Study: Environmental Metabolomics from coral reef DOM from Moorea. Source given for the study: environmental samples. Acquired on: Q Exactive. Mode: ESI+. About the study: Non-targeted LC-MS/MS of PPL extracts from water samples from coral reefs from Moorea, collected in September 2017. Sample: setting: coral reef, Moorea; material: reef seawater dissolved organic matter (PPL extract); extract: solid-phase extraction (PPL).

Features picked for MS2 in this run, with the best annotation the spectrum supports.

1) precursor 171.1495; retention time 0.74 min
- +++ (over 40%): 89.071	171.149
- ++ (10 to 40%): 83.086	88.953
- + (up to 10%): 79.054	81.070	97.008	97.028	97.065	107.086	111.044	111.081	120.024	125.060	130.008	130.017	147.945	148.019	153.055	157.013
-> C9H19N2O+; most likely C9H18N2O as [M+H]+. No structure assigned.
Peak formulas, by exact mass: m/z 171.149 C9H19N2O+ precursor; m/z 111.081 C7H11O+; m/z 107.086 C8H11+; m/z 97.065 C6H9O+; m/z 89.071 C3H9N2O+; m/z 83.086 C6H11+; m/z 81.070 C6H9+; m/z 79.054 C6H7+

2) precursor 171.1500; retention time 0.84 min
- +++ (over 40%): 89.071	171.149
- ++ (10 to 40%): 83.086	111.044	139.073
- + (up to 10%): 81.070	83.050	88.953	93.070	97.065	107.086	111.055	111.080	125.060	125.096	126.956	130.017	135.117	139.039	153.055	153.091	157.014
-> C9H19N2O+; most likely C9H18N2O as [M+H]+. No structure assigned.
Peak formulas, by exact mass: m/z 171.149 C9H19N2O+ precursor; m/z 125.096 C8H13O+; m/z 111.080 C7H11O+; m/z 107.086 C8H11+; m/z 97.065 C6H9O+; m/z 93.070 C7H9+; m/z 89.071 C3H9N2O+; m/z 83.086 C6H11+; m/z 83.050 C5H7O+; m/z 81.070 C6H9+

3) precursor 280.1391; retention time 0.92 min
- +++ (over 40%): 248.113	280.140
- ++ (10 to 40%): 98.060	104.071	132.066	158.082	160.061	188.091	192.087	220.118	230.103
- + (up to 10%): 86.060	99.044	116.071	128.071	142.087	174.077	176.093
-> Composition C11H22NO7+; not identified further.
Peak formulas, by exact mass: m/z 280.140 C11H22NO7+ precursor; m/z 248.113 C10H18NO6+; m/z 230.103 C10H16NO5+; m/z 220.118 C9H18NO5+; m/z 192.087 C7H14NO5+; m/z 188.091 C8H14NO4+; m/z 176.093 C7H14NO4+; m/z 174.077 C7H12NO4+; m/z 160.061 C6H10NO4+; m/z 158.082 C7H12NO3+; m/z 142.087 C7H12NO2+; m/z 132.066 C5H10NO3+; m/z 128.071 C6H10NO2+; m/z 116.071 C5H10NO2+; m/z 104.071 C4H10NO2+; m/z 99.044 C5H7O2+; m/z 98.060 C5H8NO+; m/z 86.060 C4H8NO+

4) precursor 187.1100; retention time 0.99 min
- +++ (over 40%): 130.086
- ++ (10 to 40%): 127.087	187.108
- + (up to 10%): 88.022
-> No annotation.

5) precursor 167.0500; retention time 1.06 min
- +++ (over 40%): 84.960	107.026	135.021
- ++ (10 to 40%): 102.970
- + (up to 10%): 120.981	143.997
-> Not annotated.

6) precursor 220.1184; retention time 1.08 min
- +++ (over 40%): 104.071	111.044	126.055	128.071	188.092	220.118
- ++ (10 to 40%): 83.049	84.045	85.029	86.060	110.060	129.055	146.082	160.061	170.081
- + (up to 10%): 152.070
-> C9H18NO5+; most likely C9H17NO5 as [M+H]+. No structure assigned. Class: Organooxygen compounds.
Peak formulas, by exact mass: m/z 220.118 C9H18NO5+ precursor; m/z 188.092 C8H14NO4+; m/z 170.081 C8H12NO3+; m/z 160.061 C6H10NO4+; m/z 152.070 C8H10NO2+; m/z 146.082 C6H12NO3+; m/z 129.055 C6H9O3+; m/z 128.071 C6H10NO2+; m/z 126.055 C6H8NO2+; m/z 111.044 C6H7O2+; m/z 110.060 C6H8NO+; m/z 104.071 C4H10NO2+; m/z 86.060 C4H8NO+; m/z 85.029 C4H5O2+; m/z 84.045 C4H6NO+; m/z 83.049 C5H7O+

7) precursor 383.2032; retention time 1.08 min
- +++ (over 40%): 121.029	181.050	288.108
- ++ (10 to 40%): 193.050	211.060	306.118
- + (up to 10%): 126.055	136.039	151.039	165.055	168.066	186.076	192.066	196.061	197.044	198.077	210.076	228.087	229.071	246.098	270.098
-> No annotation.

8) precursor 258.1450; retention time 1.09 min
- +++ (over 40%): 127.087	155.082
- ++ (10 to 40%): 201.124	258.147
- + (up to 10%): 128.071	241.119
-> C11H20N3O4+; most likely C11H19N3O4 as [M+H]+. No structure assigned. Class: Polypeptides.
Peak formulas, by exact mass: m/z 258.147 C11H20N3O4+ precursor; m/z 241.119 C11H17N2O4+; m/z 201.124 C9H17N2O3+; m/z 155.082 C7H11N2O2+; m/z 128.071 C6H10NO2+; m/z 127.087 C6H11N2O+
Candidates for C11H19N3O4 [M+H]+, with the chance of each: COC(=O)C(C)NC(=O)C1CCCN1C(=O)CN (in silico): 21%; other: 79%

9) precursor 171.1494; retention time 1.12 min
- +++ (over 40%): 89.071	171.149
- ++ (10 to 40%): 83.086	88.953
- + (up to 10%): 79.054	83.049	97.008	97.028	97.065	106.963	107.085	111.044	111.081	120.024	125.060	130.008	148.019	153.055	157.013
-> C9H19N2O+; most likely C9H18N2O as [M+H]+. No structure assigned.
Peak formulas, by exact mass: m/z 171.149 C9H19N2O+ precursor; m/z 111.081 C7H11O+; m/z 107.085 C8H11+; m/z 97.065 C6H9O+; m/z 89.071 C3H9N2O+; m/z 83.086 C6H11+; m/z 83.049 C5H7O+; m/z 79.054 C6H7+

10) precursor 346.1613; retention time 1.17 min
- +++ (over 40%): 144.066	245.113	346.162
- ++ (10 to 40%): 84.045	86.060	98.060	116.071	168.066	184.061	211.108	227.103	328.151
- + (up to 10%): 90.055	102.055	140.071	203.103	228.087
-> Best ion formula, uncertain: C14H24N3O7+.
Peak formulas, by exact mass: m/z 346.162 C14H24N3O7+ precursor; m/z 328.151 C14H22N3O6+; m/z 245.113 C10H17N2O5+; m/z 228.087 C10H14NO5+; m/z 227.103 C10H15N2O4+; m/z 211.108 C10H15N2O3+; m/z 203.103 C8H15N2O4+; m/z 184.061 C8H10NO4+; m/z 168.066 C8H10NO3+; m/z 144.066 C6H10NO3+; m/z 140.071 C7H10NO2+; m/z 116.071 C5H10NO2+; m/z 102.055 C4H8NO2+; m/z 98.060 C5H8NO+; m/z 90.055 C3H8NO2+; m/z 86.060 C4H8NO+; m/z 84.045 C4H6NO+

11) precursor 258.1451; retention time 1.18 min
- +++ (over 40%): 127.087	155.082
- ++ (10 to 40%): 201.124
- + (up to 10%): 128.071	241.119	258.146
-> C11H20N3O4+; most likely C11H19N3O4 as [M+H]+. No structure assigned. Class: Polypeptides.
Peak formulas, by exact mass: m/z 258.146 C11H20N3O4+ precursor; m/z 241.119 C11H17N2O4+; m/z 201.124 C9H17N2O3+; m/z 155.082 C7H11N2O2+; m/z 128.071 C6H10NO2+; m/z 127.087 C6H11N2O+
Candidates for C11H19N3O4 [M+H]+, with the chance of each: COC(=O)C(C)NC(=O)C1CCCN1C(=O)CN (in silico): 21%; other: 79%

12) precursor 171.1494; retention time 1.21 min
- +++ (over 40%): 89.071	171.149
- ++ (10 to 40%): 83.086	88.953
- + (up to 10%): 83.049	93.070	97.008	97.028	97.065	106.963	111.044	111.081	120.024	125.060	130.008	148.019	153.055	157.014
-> C9H19N2O+; most likely C9H18N2O as [M+H]+. No structure assigned.
Peak formulas, by exact mass: m/z 171.149 C9H19N2O+ precursor; m/z 111.081 C7H11O+; m/z 97.065 C6H9O+; m/z 93.070 C7H9+; m/z 89.071 C3H9N2O+; m/z 83.086 C6H11+; m/z 83.049 C5H7O+

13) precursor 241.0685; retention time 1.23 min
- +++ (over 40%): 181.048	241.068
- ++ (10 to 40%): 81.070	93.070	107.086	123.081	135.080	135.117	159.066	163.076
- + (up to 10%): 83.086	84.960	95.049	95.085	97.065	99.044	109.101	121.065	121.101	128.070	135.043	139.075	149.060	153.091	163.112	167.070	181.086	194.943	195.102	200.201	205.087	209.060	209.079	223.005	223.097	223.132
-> Composition C9H14NaO6+; not identified further.
Peak formulas, by exact mass: m/z 241.068 C9H14NaO6+ precursor; m/z 181.048 C7H10NaO4+; m/z 167.070 C9H11O3+; m/z 159.066 C7H11O4+; m/z 149.060 C9H9O2+; m/z 139.075 C8H11O2+; m/z 135.043 C8H7O2+; m/z 123.081 C8H11O+; m/z 121.065 C8H9O+; m/z 99.044 C5H7O2+; m/z 97.065 C6H9O+; m/z 95.085 C7H11+; m/z 95.049 C6H7O+; m/z 93.070 C7H9+; m/z 83.086 C6H11+; m/z 81.070 C6H9+
Candidates for C9H14O6 [M+Na]+, with the chance of each: triacetin, CC(=O)OCC(COC(C)=O)OC(C)=O: 24%; 3-acetyloxy-2-(acetyloxymethyl)-2-methylpropanoic acid, CC(=O)OCC(C)(COC(C)=O)C(=O)O: 8%; other: 68%

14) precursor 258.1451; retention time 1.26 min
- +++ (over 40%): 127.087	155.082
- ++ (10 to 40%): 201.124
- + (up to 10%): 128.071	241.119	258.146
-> C11H20N3O4+; most likely C11H19N3O4 as [M+H]+. No structure assigned. Class: Polypeptides.
Peak formulas, by exact mass: m/z 258.146 C11H20N3O4+ precursor; m/z 241.119 C11H17N2O4+; m/z 201.124 C9H17N2O3+; m/z 155.082 C7H11N2O2+; m/z 128.071 C6H10NO2+; m/z 127.087 C6H11N2O+
Candidates for C11H19N3O4 [M+H]+, with the chance of each: COC(=O)C(C)NC(=O)C1CCCN1C(=O)CN (in silico): 21%; other: 79%

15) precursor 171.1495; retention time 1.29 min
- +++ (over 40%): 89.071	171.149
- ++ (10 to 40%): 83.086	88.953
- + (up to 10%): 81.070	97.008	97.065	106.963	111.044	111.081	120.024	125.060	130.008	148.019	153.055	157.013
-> C9H19N2O+; most likely C9H18N2O as [M+H]+. No structure assigned.
Peak formulas, by exact mass: m/z 171.149 C9H19N2O+ precursor; m/z 111.081 C7H11O+; m/z 97.065 C6H9O+; m/z 89.071 C3H9N2O+; m/z 83.086 C6H11+; m/z 81.070 C6H9+

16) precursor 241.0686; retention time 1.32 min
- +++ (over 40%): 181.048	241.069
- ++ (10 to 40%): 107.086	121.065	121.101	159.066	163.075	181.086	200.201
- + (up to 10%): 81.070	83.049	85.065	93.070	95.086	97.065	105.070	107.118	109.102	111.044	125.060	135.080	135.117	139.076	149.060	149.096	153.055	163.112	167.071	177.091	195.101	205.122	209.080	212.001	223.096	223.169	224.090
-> Composition C9H14NaO6+; not identified further.
Peak formulas, by exact mass: m/z 241.069 C9H14NaO6+ precursor; m/z 181.048 C7H10NaO4+; m/z 167.071 C9H11O3+; m/z 159.066 C7H11O4+; m/z 153.055 C8H9O3+; m/z 149.060 C9H9O2+; m/z 139.076 C8H11O2+; m/z 125.060 C7H9O2+; m/z 121.065 C8H9O+; m/z 111.044 C6H7O2+; m/z 105.070 C8H9+; m/z 97.065 C6H9O+; m/z 95.086 C7H11+; m/z 93.070 C7H9+; m/z 85.065 C5H9O+; m/z 83.049 C5H7O+; m/z 81.070 C6H9+
Candidates for C9H14O6 [M+Na]+, with the chance of each: triacetin, CC(=O)OCC(COC(C)=O)OC(C)=O: 24%; 3,3-diacetyloxypropyl acetate, CC(=O)OCCC(OC(C)=O)OC(C)=O: 3%; other: 73%

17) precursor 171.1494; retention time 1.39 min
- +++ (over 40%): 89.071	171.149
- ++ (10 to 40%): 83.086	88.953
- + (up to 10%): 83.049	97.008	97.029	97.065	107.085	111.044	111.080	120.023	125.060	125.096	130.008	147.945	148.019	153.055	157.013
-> C9H19N2O+; most likely C9H18N2O as [M+H]+. No structure assigned.
Peak formulas, by exact mass: m/z 171.149 C9H19N2O+ precursor; m/z 125.096 C8H13O+; m/z 111.080 C7H11O+; m/z 107.085 C8H11+; m/z 97.065 C6H9O+; m/z 89.071 C3H9N2O+; m/z 83.086 C6H11+; m/z 83.049 C5H7O+

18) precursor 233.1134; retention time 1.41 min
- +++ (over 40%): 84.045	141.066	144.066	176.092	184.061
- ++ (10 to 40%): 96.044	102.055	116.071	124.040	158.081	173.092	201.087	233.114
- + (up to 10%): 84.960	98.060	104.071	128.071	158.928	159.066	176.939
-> C9H17N2O5+; most likely C9H16N2O5 as [M+H]+. No structure assigned. Class: Carboxylic acids and derivatives.
Peak formulas, by exact mass: m/z 233.114 C9H17N2O5+ precursor; m/z 201.087 C8H13N2O4+; m/z 184.061 C8H10NO4+; m/z 176.092 C7H14NO4+; m/z 173.092 C7H13N2O3+; m/z 159.066 C7H11O4+; m/z 158.081 C7H12NO3+; m/z 144.066 C6H10NO3+; m/z 141.066 C6H9N2O2+; m/z 128.071 C6H10NO2+; m/z 124.040 C6H6NO2+; m/z 116.071 C5H10NO2+; m/z 104.071 C4H10NO2+; m/z 102.055 C4H8NO2+; m/z 98.060 C5H8NO+; m/z 96.044 C5H6NO+; m/z 84.045 C4H6NO+
